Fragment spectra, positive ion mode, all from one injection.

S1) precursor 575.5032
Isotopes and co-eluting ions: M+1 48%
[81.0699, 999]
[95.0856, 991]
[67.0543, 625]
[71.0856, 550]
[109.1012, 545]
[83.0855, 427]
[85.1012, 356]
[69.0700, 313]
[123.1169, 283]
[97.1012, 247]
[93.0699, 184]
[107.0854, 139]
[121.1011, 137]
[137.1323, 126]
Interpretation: Composition C37H67O4+; not identified further. Class: Glycerolipids. Retention time: 398 s. Energy setting: 30.
Peaks: 67.0543 C5H7+; 69.0700 C5H9+; 71.0856 C5H11+; 81.0699 C6H9+; 83.0855 C6H11+; 85.1012 C6H13+; 93.0699 C7H9+; 95.0856 C7H11+; 97.1012 C7H13+; 107.0854 C8H11+; 109.1012 C8H13+; 121.1011 C9H13+; 123.1169 C9H15+; 137.1323 C10H17+

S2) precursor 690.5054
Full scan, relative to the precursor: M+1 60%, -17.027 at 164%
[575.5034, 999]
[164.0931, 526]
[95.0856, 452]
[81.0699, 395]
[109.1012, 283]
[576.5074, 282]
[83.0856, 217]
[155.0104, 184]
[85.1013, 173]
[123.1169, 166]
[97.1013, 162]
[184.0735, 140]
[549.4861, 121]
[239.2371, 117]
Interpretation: Composition C37H73NO8P+; not identified further. Class: Glycerophospholipids. Retention time: 398 s. Energy setting: 30.
Peaks: 81.0699 C6H9+; 83.0856 C6H11+; 85.1013 C6H13+; 95.0856 C7H11+; 97.1013 C7H13+; 109.1012 C8H13+; 123.1169 C9H15+; 155.0104 C3H8O5P+; 184.0735 C5H15NO4P+; 239.2371 C16H31O+; 549.4861 C35H65O4+

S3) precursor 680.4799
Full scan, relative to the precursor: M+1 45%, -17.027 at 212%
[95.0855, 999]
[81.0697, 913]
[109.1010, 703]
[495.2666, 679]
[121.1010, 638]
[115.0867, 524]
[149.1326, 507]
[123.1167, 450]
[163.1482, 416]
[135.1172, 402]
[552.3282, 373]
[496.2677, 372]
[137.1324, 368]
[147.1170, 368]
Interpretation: Composition C42H67NO4P+; not identified further. Another ion of the same compound would help confirm this. Retention time: 399 s. Energy setting: 30.
Peaks: 81.0697 C6H9+; 95.0855 C7H11+; 109.1010 C8H13+; 121.1010 C9H13+; 123.1167 C9H15+; 135.1172 C10H15+; 137.1324 C10H17+; 147.1170 C11H15+; 149.1326 C11H17+; 163.1482 C12H19+; 495.2666 C30H40O4P+

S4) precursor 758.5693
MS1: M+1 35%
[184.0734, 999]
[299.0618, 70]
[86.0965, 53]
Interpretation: phosphatidylcholine; PC 34:2; C42H80NO8P; [M+H]+. Retention time: 399 s. Energy setting: 30.
Peaks: 86.0965 C5H12N+; 184.0734 C5H15NO4P+

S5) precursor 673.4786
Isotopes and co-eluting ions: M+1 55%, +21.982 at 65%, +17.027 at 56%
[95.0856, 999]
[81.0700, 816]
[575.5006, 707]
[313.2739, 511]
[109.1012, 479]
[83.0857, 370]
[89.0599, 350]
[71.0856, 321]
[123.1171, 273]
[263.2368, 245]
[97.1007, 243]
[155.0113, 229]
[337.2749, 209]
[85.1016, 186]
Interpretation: Likely formula C37H69O8P ([M+H]+, ion C37H70O8P+). Class: Glycerophospholipids. Retention time: 399 s. Energy setting: 30.
Peaks: 71.0856 C5H11+; 81.0700 C6H9+; 83.0857 C6H11+; 85.1016 C6H13+; 95.0856 C7H11+; 97.1007 C7H13+; 109.1012 C8H13+; 123.1171 C9H15+; 155.0113 C3H8O5P+; 263.2368 C18H31O+; 313.2739 C19H37O3+; 337.2749 C21H37O3+

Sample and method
Acquired on: Thermo Orbitrap Exploris 120
Study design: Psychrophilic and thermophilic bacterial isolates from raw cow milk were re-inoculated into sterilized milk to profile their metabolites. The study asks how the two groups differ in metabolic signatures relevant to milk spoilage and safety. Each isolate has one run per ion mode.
Material: sterilized milk culture
Method: positive ion mode
Strain: isolate ER1
Group: thermophile
Treatment: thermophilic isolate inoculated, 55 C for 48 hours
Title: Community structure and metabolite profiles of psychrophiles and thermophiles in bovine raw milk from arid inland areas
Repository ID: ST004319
